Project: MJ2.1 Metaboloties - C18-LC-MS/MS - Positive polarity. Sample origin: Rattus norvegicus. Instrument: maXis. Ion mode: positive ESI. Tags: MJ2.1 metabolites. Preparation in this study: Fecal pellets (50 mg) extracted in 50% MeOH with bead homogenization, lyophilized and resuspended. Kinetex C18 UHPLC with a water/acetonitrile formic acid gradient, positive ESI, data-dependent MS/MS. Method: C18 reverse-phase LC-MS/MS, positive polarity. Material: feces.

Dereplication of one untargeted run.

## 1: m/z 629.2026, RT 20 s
60.0448 17 [C2H6NO+], 88.0393 9 [C3H6NO2+], 106.0499 89 [C3H8NO3+], 110.0600 12 [C6H8NO+], 111.0441 16 [C6H7O2+], 128.0706 63 [C6H10NO2+], 134.0447 16 [C4H8NO4+], 198.0761 17 [C9H12NO4+], 200.0914 10 [C9H14NO4+], 244.0814 38 [C10H14NO6+], 262.0922 47 [C10H16NO7+], 286.0916 100 [C12H16NO7+], 304.1026 33 [C12H18NO8+], 326.1085 17 [C11H20NO10+]
Identity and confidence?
Formula only (level 4): ion C23H37N2O18+; adduct uncertain.

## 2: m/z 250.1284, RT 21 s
72.0810 8, 84.0809 7 [C5H10N+], 100.0757 7 [C5H10NO+], 101.0597 8, 150.0913 5 [C9H12NO+], 168.1019 6 [C9H14NO2+ (loss of CH6O4)], 178.0862 5 [C10H12NO2+ (loss of H8O4)], 186.1125 27 [C9H16NO3+ (loss of CH2O2 + H2O)], 196.0968 16 [C10H14NO3+ (loss of 3 H2O)], 204.1231 8, 214.1074 24 [C10H16NO4+ (loss of 2 H2O)], 232.1180 100 [C10H18NO5+ (loss of H2O)], 233.1213 5, 250.1285 15 [precursor]
What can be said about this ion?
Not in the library, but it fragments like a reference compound (CC(CO)NC(C=O)C(O)C(O)C(O)CO) offset by +12.0000 = +C. Likely C10H19NO6, observed as [M+H]+. The link is tentative.

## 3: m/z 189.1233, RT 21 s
55.0547 10 [C4H7+], 72.0810 100 [C4H10N+], 84.0809 13 [C5H10N+], 86.0965 8 [C5H12N+], 90.0913 7 [C4H12NO+ (loss of C4H5NO2)], 100.0756 8 [C5H10NO+ (loss of C3H7NO2)], 101.0597 22 [C5H9O2+ (loss of C3H8N2O)], 118.0862 68 [C5H12NO2+ (loss of C3H5NO)], 130.0499 14 [C5H8NO3+ (loss of C3H9N)], 143.1178 18 [C7H15N2O+ (loss of CH2O2)], 144.1019 14 [C7H14NO2+ (loss of CH3NO)], 154.1226 16, 172.1332 17, 189.1227 7 [precursor]
Identity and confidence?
Ion C8H17N2O3+, likely [M+H]+ of C8H16N2O3; structure open.

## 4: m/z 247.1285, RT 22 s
72.0811 65 [C4H10N+], 83.0604 6 [C4H7N2+], 84.0445 40 [C4H6NO+], 84.0809 16 [C5H10N+], 86.0965 100 [C5H12N+], 102.0549 9 [C4H8NO2+], 118.0862 44 [C5H12NO2+], 129.1022 12 [C6H13N2O+], 183.1128 83 [C9H15N2O2+ (loss of CH2O2 + H2O)], 200.1281 15, 211.1075 5 [C10H15N2O3+ (loss of 2 H2O)], 228.1373 10, 229.1182 40 [C10H17N2O4+ (loss of H2O)], 247.1291 6 [precursor]
Annotation?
Ion C10H19N2O5+, likely [M+H]+ of C10H18N2O5; structure open. Class: Carboxylic acids and derivatives.
Chance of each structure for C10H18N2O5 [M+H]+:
0.49 H-glu-val-oh, CC(C)C(NC(=O)C(N)CCC(=O)O)C(=O)O
0.09 gamma-glutamylvaline, CC(C)C(NC(=O)CCC(N)C(=O)O)C(=O)O
0.42 not listed

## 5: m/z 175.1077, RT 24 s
56.9652 4, 60.0449 5, 60.0561 19, 70.0654 30 [C4H8N+], 72.0811 100 [C4H10N+ valine immonium], 84.0809 14 [C5H10N+ (loss of C2H5NO3)], 86.0966 6 [C5H12N+ (loss of C2H3NO3)], 116.0707 20 [C5H10NO2+ (*NC(C(=O)O)C(C)C)], 118.0863 74 [C5H12NO2+ (*NC(C(=O)O)C(C)C)], 120.0809 4, 125.0025 6, 129.1022 82 [C6H13N2O+ (loss of CH2O2)], 130.0975 8, 158.0925 6
What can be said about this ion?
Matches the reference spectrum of Gly-Val. Formula C7H14N2O3, ion [M+H]+, structure O=C(CN)NC(C(=O)O)C(C)C. Belongs to Organic acids and derivatives / Carboxylic acids and derivatives.

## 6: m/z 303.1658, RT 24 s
72.0811 30 [C4H10N+], 84.0446 11 [C4H6NO+], 84.0809 14 [C5H10N+], 86.0966 30 [C5H12N+], 110.0713 100 [C5H8N3+], 118.0864 18 [C5H12NO2+], 129.1022 15 [C6H13N2O+], 133.0608 17 [C4H9N2O3+], 141.0659 12 [C6H9N2O2+], 143.1180 27 [C7H15N2O+], 156.0770 14 [C6H10N3O2+], 158.0926 12 [C6H12N3O2+], 159.0765 16 [C6H11N2O3+], 186.0873 10 [C7H12N3O3+]
Best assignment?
Ion C12H23N4O5+, likely [M+H]+ of C12H22N4O5; structure open.

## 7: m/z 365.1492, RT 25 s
74.0603 81 [C3H8NO+], 84.0447 46 [C4H6NO+], 84.0810 51 [C5H10N+], 86.0966 34 [C5H12N+], 87.0554 38 [C3H7N2O+], 104.0529 41 [C4H10NS+], 129.0658 48 [C5H9N2O2+], 143.0816 83 [C6H11N2O2+], 150.0585 60 [C5H12NO2S+], 171.0766 72 [C7H11N2O3+], 188.1030 100 [C7H14N3O3+], 216.0984 77 [C8H14N3O4+], 302.1165 35 [C12H20N3O4S+ (loss of CH5NO2)], 347.1389 46 [C13H23N4O5S+ (loss of H2O)]
Best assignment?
Ion C13H25N4O6S+, likely [M+H]+ of C13H24N4O6S; structure open. Class: Polypeptides.
Chance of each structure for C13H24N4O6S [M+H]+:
0.48 Asn-Thr-Met, CSCCC(NC(=O)C(NC(=O)C(N)CC(N)=O)C(C)O)C(=O)O
0.52 not listed

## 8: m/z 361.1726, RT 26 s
70.0654 16 [C4H8N+], 72.0810 47 [C4H10N+], 84.0446 25 [C4H6NO+], 84.0809 52 [C5H10N+], 86.0965 100 [C5H12N+], 102.0549 25 [C4H8NO2+], 118.0862 19 [C5H12NO2+], 120.0653 17 [C4H10NO3+], 129.1022 54 [C6H13N2O+], 147.0766 21 [C5H11N2O3+], 183.1126 17 [C9H15N2O2+], 187.1439 24 [C9H19N2O2+], 200.1392 60 [C9H18N3O2+], 201.1243 18 [C9H17N2O3+]
Annotation?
Ion C14H25N4O7+, likely [M+H]+ of C14H24N4O7; structure open.

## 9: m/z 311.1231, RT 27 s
70.0655 8, 83.0605 9 [C4H7N2+], 84.0445 45 [C4H6NO+], 84.0809 14 [C5H10N+], 86.0965 8 [C5H12N+], 102.0549 12 [C4H8NO2+ (*C(N)CCC(=O)O)], 120.0806 8 [C8H10N+ phenylalanine immonium], 136.0757 100 [C8H10NO+ tyrosine immonium], 165.0547 34 [C9H9O3+ (*C(Cc1ccc(O)cc1)C(=O)O)], 182.0812 76 [C9H12NO3+ (*NC(Cc1ccc(O)cc1)C(=O)O)], 202.0857 7 [C12H12NO2+], 247.1076 63 [C13H15N2O3+ (loss of CH2O2 + H2O)], 292.1289 12, 293.1109 32
What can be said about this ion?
alpha-Glutamyl-Tyrosine, C14H18N2O6, [M+H]+, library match (level 2). SMILES NC(CCC(=O)O)C(=O)NC(Cc1ccc(O)cc1)C(=O)O. (Organic acids and derivatives > Carboxylic acids and derivatives)

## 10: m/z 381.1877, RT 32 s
72.0811 50 [C4H10N+], 74.0603 35 [C3H8NO+], 86.0965 40 [C5H12N+], 98.0602 25 [C5H8NO+], 114.0914 80 [C6H12NO+], 116.0706 42 [C5H10NO2+], 118.0861 21 [C5H12NO2+], 128.1069 57 [C7H14NO+], 136.0758 25 [C8H10NO+], 173.1287 18 [C8H17N2O2+], 219.1341 61 [C9H19N2O4+], 243.1337 33 [C11H19N2O4+], 261.1443 100 [C11H21N2O5+], 297.1435 28 [C14H21N2O5+ (loss of CH8O4)]
What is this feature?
Ion C15H29N2O9+, likely [M+H]+ of C15H28N2O9; structure open.

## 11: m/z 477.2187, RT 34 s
72.0812 17 [C4H10N+], 74.0603 29 [C3H8NO+], 84.0448 25 [C4H6NO+], 102.0549 26 [C4H8NO2+], 118.0862 24 [C5H12NO2+], 140.0705 27 [C7H10NO2+], 168.0656 28 [C8H10NO3+], 183.1130 55 [C9H15N2O2+], 185.0918 16 [C8H13N2O3+], 203.1026 99 [C8H15N2O4+], 229.1183 100 [C10H17N2O4+], 231.0980 66 [C9H15N2O5+], 247.1289 18 [C10H19N2O5+], 360.1400 22 [C14H22N3O8+]
Annotation?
Ion C19H33N4O10+, likely [M+H]+ of C19H32N4O10; structure open. Class: Polypeptides.
Chance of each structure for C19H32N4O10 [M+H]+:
0.16 CC(C)C(NC(=O)C(CCC(=O)O)NC(=O)C(CCC(=O)O)NC(=O)C(N)C(C)O)C(=O)O (in silico)
0.84 not listed

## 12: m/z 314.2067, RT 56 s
70.0654 68 [C4H8N+], 72.0811 36 [C4H10N+], 85.9305 5, 86.0964 39 [C5H12N+], 95.9603 5, 110.0711 12 [C5H8N3+], 116.0705 15 [C5H10NO2+], 132.1018 8 [C6H14NO2+], 149.0598 23 [C9H9O2+], 156.0769 12 [C6H10N3O2+], 169.1331 21 [C9H17N2O+], 171.1501 6 [C9H19N2O+], 215.1389 100 [C10H19N2O3+ (loss of C5H9NO)], 314.2087 45 [precursor]
What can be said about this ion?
Ion C15H28N3O4+, likely [M+H]+ of C15H27N3O4; structure open.
Chance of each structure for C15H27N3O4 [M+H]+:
0.22 Val-Pro-Val, CC(C)C(N)C(=O)N1CCCC1C(=O)NC(C(=O)O)C(C)C
0.08 Pro-Val-Val, CC(C)C(NC(=O)C(NC(=O)C1CCCN1)C(C)C)C(=O)O
0.06 Val-Val-Pro, CC(C)C(N)C(=O)NC(C(=O)N1CCCC1C(=O)O)C(C)C
0.64 not listed

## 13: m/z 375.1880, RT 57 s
72.0812 27 [C4H10N+], 84.0446 7 [C4H6NO+], 84.0809 7 [C5H10N+], 86.0965 100 [C5H12N+], 102.0549 22 [C4H8NO2+], 132.1020 31 [C6H14NO2+], 141.0658 21 [C6H9N2O2+], 143.1178 26 [C7H15N2O+], 159.0765 23 [C6H11N2O3+], 181.0607 8 [C8H9N2O3+], 187.0712 21 [C7H11N2O4+], 189.1236 30 [C8H17N2O3+], 217.0822 17 [C8H13N2O5+], 244.0905 13
Which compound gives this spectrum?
Ion C15H27N4O7+, likely [M+H]+ of C15H26N4O7; structure open. Class: Polypeptides.

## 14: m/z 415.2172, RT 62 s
70.0654 100 [C4H8N+], 72.0810 8 [C4H10N+], 86.0963 10 [C5H12N+], 127.0862 7 [C6H11N2O+], 155.0813 19 [C7H11N2O2+], 159.0757 6 [C6H11N2O3+], 161.0649 5, 173.0914 9 [C7H13N2O3+], 187.1086 9 [C8H15N2O3+], 201.1209 5, 215.1401 9 [C10H19N2O3+], 229.1532 9, 284.1230 21 [C12H18N3O5+], 415.2217 8 [precursor]
Annotation?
Ion C18H31N4O7+, likely [M+H]+ of C18H30N4O7; structure open. Class: Polypeptides.
Chance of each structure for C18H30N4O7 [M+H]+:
0.11 CC(C)CC(NC(=O)C(CCC(=O)O)NC(=O)CNC(=O)C1CCCN1)C(=O)O (in silico)
0.08 CCC(C)C(NC(=O)C(CCC(=O)O)NC(=O)CNC(=O)C1CCCN1)C(=O)O (in silico)
0.81 not listed

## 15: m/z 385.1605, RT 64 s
70.0654 12 [C4H8N+], 72.0445 11 [C3H6NO+], 85.0284 8 [C4H5O2+], 108.0443 7 [C6H6NO+], 120.0807 62 [C8H10N+], 166.0863 100 [C9H12NO2+], 177.1025 30 [C10H13N2O+], 215.1399 10 [C10H19N2O3+], 219.1133 9 [C12H15N2O2+], 223.1076 42 [C11H15N2O3+], 265.1182 36 [C13H17N2O4+], 301.1189 7 [C16H17N2O4+ (loss of CH8O4)], 323.2364 6, 350.8861 6
Identity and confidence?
Ion C17H25N2O8+, likely [M+H]+ of C17H24N2O8; structure open. Class: Carboxylic acids and derivatives.
Chance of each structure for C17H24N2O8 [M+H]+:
0.17 O=C(CNC1OC(CO)C(O)C(O)C1O)NC(Cc1ccccc1)C(=O)O (in silico)
0.83 not listed

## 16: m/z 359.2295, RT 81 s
70.0653 28 [C4H8N+], 72.0810 59 [C4H10N+], 83.0606 8 [C4H7N2+], 84.0809 10 [C5H10N+], 86.0965 100 [C5H12N+], 101.0711 7 [C4H9N2O+], 118.0863 38 [C5H12NO2+], 129.0658 10 [C5H9N2O2+], 129.1020 26 [C6H13N2O+], 196.1449 58 [C10H18N3O+], 197.1287 29 [C10H17N2O2+], 214.1563 12, 224.1398 8 [C11H18N3O2+], 341.2176 27 [C16H29N4O4+ (loss of H2O)]
What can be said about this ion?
Ion C16H31N4O5+, likely [M+H]+ of C16H30N4O5; structure open.
Chance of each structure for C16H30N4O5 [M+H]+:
0.12 Gln-Leu-Val, CC(C)CC(NC(=O)C(N)CCC(N)=O)C(=O)NC(C(=O)O)C(C)C
0.08 Gln-Ile-Val, CCC(C)C(NC(=O)C(N)CCC(N)=O)C(=O)NC(C(=O)O)C(C)C
0.80 not listed

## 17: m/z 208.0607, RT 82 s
84.9599 12, 143.9969 5, 149.0600 6 [C9H9O2+ (loss of CHNO2)], 162.0551 100 [C9H8NO2+ (loss of CH2O2)], 184.9702 4, 185.9872 4, 208.0606 10 [precursor]
Annotation?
Ion C10H10NO4+, likely [M+H]+ of C10H9NO4; structure open.

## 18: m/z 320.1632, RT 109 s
70.0654 6 [C4H8N+], 72.0812 5 [C4H10N+], 75.0555 5, 86.0966 71 [C5H12N+], 104.0530 7 [C4H10NS+], 110.0711 4 [C5H8N3+], 122.0394 4, 133.0316 16 [C5H9O2S+], 143.1180 100 [C7H15N2O+], 144.1205 4, 146.0600 4, 150.0585 37 [C5H12NO2S+], 171.1128 19, 221.1028 4
Identity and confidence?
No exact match. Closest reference: a known compound, CSCCC(NC(=O)C(N)C(C)C)C(=O)O ([M+H]+ 249.1267), shifted by +71.0371 (+C3H5NO). Likely C13H25N3O4S, observed as [M+H]+. The link is tentative.

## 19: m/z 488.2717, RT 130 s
70.0655 14 [C4H8N+], 72.0813 66 [C4H10N+], 84.0445 27 [C4H6NO+], 84.0809 10 [C5H10N+], 86.0966 100 [C5H12N+], 102.0548 13 [C4H8NO2+], 113.0893 7, 129.0659 13 [C5H9N2O2+], 143.1174 8 [C7H15N2O+], 201.1231 31 [C9H17N2O3+], 215.1406 9, 229.1187 28 [C10H17N2O4+], 243.1340 37 [C11H19N2O4+], 315.3793 8
What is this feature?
Ion C21H38N5O8+, likely [M+H]+ of C21H37N5O8; structure open.

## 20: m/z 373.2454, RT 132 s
70.0653 32 [C4H8N+], 72.0811 100 [C4H10N+], 84.0443 7 [C4H6NO+], 84.0808 28 [C5H10N+], 86.0965 64 [C5H12N+], 110.0715 4, 120.0810 4 [C8H10N+], 129.1024 45 [C6H13N2O+], 130.0859 5 [C6H12NO2+], 136.0761 6 [C8H10NO+], 143.0816 4 [C6H11N2O2+], 157.0976 16 [C7H13N2O2+], 199.1801 5 [C11H23N2O+], 217.1549 16 [C10H21N2O3+]
Identity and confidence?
Ion C17H33N4O5+, likely [M+H]+ of C17H32N4O5; structure open.

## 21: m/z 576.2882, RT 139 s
60.0449 9 [C2H6NO+], 72.0810 12 [C4H10N+], 86.0966 32 [C5H12N+], 102.0549 16 [C4H8NO2+], 118.0863 19 [C5H12NO2+], 126.0551 10 [C6H8NO2+], 154.0503 12 [C7H8NO3+], 171.0765 13 [C7H11N2O3+], 189.0872 68 [C7H13N2O4+], 197.1289 15 [C10H17N2O2+], 215.1396 18 [C10H19N2O3+], 217.0823 100 [C8H13N2O5+], 346.1248 65 [C13H20N3O8+], 459.2130 10
Best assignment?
Ion C24H42N5O11+, likely [M+H]+ of C24H41N5O11; structure open. Class: Carboxylic acids and derivatives.

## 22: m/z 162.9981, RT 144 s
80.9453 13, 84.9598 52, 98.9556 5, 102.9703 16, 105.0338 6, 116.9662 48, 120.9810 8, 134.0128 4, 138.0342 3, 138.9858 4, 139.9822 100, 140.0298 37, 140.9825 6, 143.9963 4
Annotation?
Not annotated.

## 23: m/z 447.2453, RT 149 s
70.0654 34 [C4H8N+], 72.0810 41 [C4H10N+], 74.0602 48 [C3H8NO+], 84.0445 17 [C4H6NO+], 84.0809 15 [C5H10N+], 86.0965 87 [C5H12N+], 129.1023 20 [C6H13N2O+], 159.1134 37 [C7H15N2O2+], 173.1280 16 [C8H17N2O2+], 187.1077 38 [C8H15N2O3+], 201.1235 100 [C9H17N2O3+], 219.1341 46 [C9H19N2O4+], 229.1188 33 [C10H17N2O4+], 243.1336 19 [C11H19N2O4+]
Annotation?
Ion C19H35N4O8+, likely [M+H]+ of C19H34N4O8; structure open. Class: Polypeptides.

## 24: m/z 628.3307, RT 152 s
70.0654 76 [C4H8N+], 72.0811 9 [C4H10N+], 127.0866 13 [C6H11N2O+], 132.1019 7 [C6H14NO2+], 141.1022 5 [C7H13N2O+], 155.0816 49 [C7H11N2O2+], 186.1238 21 [C8H16N3O2+], 187.0713 13 [C7H11N2O4+], 197.1285 11 [C10H17N2O2+], 243.1340 20, 256.1290 8 [C11H18N3O4+], 284.1237 48 [C12H18N3O5+], 415.2189 100 [C18H31N4O7+], 416.2220 9
Annotation?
Ion C27H46N7O10+, likely [M+H]+ of C27H45N7O10; structure open. Class: Carboxylic acids and derivatives.

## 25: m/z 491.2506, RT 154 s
70.0654 69 [C4H8N+], 72.0811 16 [C4H10N+], 86.0967 17 [C5H12N+], 120.0808 25 [C8H10N+], 185.1638 3, 213.1595 3, 215.1392 100 [C10H19N2O3+], 216.1421 3, 249.1233 9 [C13H17N2O3+], 261.0899 3
What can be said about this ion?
The ion is C24H35N4O7+.

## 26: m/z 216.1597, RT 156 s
55.0547 8 [C4H7+], 69.0704 6 [C5H9+], 72.0812 20 [C4H10N+], 83.0857 22 [C6H11+], 95.0857 7 [C7H11+], 109.1012 6 [C8H13+], 126.0911 33 [C7H12NO+ (loss of C4H10O2)], 126.9553 6, 152.1445 9, 154.1229 6 [C9H16NO+ (loss of C2H6O2)], 157.0263 20, 180.1384 72 [C11H18NO+ (loss of 2 H2O)], 198.1495 10 [C11H20NO2+ (loss of H2O)], 216.1596 100 [precursor]
Annotation?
The ion is C11H22NO3+.

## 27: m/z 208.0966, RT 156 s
84.9598 73, 102.9703 17, 120.0808 100 [C8H10N+ phenylalanine immonium], 120.9807 9, 125.9863 8, 143.9970 34, 149.0599 13 [C9H9O2+ (*C(Cc1ccccc1)C(=O)O)], 162.0910 10 [C10H12NO+ (loss of CH2O2)], 166.0502 18 [C8H8NO3+ (loss of C3H6)], 166.0862 27 [C9H12NO2+ (loss of C2H2O)], 167.9769 8, 184.9692 7, 185.9886 6
What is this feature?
N-acetylphenylalanine, CC(=O)NC(Cc1ccccc1)C(=O)O; C11H13NO3, [M+H]+. No standard was run. Class: Carboxylic acids and derivatives.
Chance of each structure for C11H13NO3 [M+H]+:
0.92 N-acetylphenylalanine, CC(=O)NC(Cc1ccccc1)C(=O)O
0.08 not listed

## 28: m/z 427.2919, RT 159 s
70.0655 56 [C4H8N+], 72.0812 11 [C4H10N+], 86.0965 24 [C5H12N+], 120.0808 5 [C8H10N+], 136.0758 5 [C8H10NO+], 185.1649 13 [C10H21N2O+], 215.1392 100 [C10H19N2O3+]
Identity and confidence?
Ion C21H39N4O5+, likely [M+H]+ of C21H38N4O5; structure open. Class: Polypeptides.
Chance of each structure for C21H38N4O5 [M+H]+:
0.15 CC(C)CC(NC(=O)C(N)C(C)C)C(=O)N1CCCC1C(=O)NC(C(=O)O)C(C)C
0.07 CCC(C)C(NC(=O)C(N)C(C)C)C(=O)N1CCCC1C(=O)NC(C(=O)O)C(C)C (in silico)
0.78 not listed

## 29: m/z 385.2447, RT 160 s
70.0655 82 [C4H8N+], 72.0812 9 [C4H10N+], 86.0966 39 [C5H12N+], 116.0710 4, 120.0812 12 [C8H10N+], 129.1020 6 [C6H13N2O+], 136.0759 32 [C8H10NO+], 143.0818 9 [C6H11N2O2+], 143.1181 18 [C7H15N2O+], 166.0863 8 [C9H12NO2+], 169.1337 3, 193.0976 17 [C10H13N2O2+], 215.1393 100 [C10H19N2O3+], 216.1429 7
Annotation?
Ion C18H33N4O5+, likely [M+H]+ of C18H32N4O5; structure open. Class: Polypeptides.
Chance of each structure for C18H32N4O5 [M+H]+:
0.13 CCC(C)C(NC(=O)CN)C(=O)N1CCCC1C(=O)NC(C(=O)O)C(C)C (in silico)
0.05 CC(C)CC(NC(=O)CN)C(=O)N1CCCC1C(=O)NC(C(=O)O)C(C)C (in silico)
0.82 not listed

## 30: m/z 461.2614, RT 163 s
70.0654 8 [C4H8N+], 72.0810 12 [C4H10N+], 86.0965 100 [C5H12N+], 87.0998 3, 126.0547 6 [C6H8NO2+], 132.1022 3, 171.0766 8 [C7H11N2O3+], 189.0870 25 [C7H13N2O4+], 201.1228 6 [C9H17N2O3+], 217.0820 43 [C8H13N2O5+], 245.1860 25 [C12H25N2O3+], 330.1648 8 [C14H24N3O6+]
Which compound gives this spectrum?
Ion C20H37N4O8+, likely [M+H]+ of C20H36N4O8; structure open. Class: Polypeptides.

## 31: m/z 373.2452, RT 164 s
70.0655 5 [C4H8N+], 72.0810 4, 84.0809 3, 86.0965 100 [C5H12N+], 132.1018 13 [C6H14NO2+], 143.1178 4 [C7H15N2O+], 157.1337 27 [C8H17N2O+], 185.1284 12 [C9H17N2O2+], 189.1232 9 [C8H17N2O3+], 197.1284 9 [C10H17N2O2+], 215.1396 13 [C10H19N2O3+], 242.1504 6 [C11H20N3O3+], 243.1336 16 [C11H19N2O4+]
Annotation?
Ion C17H33N4O5+, likely [M+H]+ of C17H32N4O5; structure open. Class: Polypeptides.

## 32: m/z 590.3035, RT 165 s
60.0449 26 [C2H6NO+], 70.0655 22 [C4H8N+], 72.0811 11 [C4H10N+], 84.0445 23 [C4H6NO+], 86.0965 100 [C5H12N+], 102.0552 24 [C4H8NO2+], 155.1181 17 [C8H15N2O+], 173.1281 41 [C8H17N2O2+], 201.1229 35 [C9H17N2O3+], 231.0980 11 [C9H15N2O5+], 241.0815 22 [C10H13N2O5+], 310.1026 23 [C13H16N3O6+], 328.1147 29 [C13H18N3O7+], 395.1946 11
What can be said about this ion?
Ion C25H44N5O11+, likely [M+H]+ of C25H43N5O11; structure open. Class: Polypeptides.

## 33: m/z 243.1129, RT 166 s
86.0964 9, 91.0542 7 [C7H7+], 133.0647 9 [C9H9O+], 149.0598 8 [C9H9O2+ (loss of C5H6N2)], 160.1122 33 [C11H14N+ (loss of C3HNO2)], 162.0071 3, 170.0968 14 [C12H12N+ (loss of C2H3NO2)], 179.1066 3, 187.1230 100 [C12H15N2+ (loss of C2O2)], 188.1255 6, 215.1182 77 [C13H15N2O+ (loss of CO)], 216.1215 3, 243.1133 16 [precursor]
What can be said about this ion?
The ion is C14H15N2O2+.
Chance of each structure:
0.14 cyclo(6,7-en-Pro-Phe), O=C1NC(Cc2ccccc2)C(=O)N2CCC=C12 as [M+H]+
0.03 Penicillatide B, O=C1NC(O)(Cc2ccccc2)C(=O)N2CCCC12 as [M+H-H2O]+
0.83 not listed
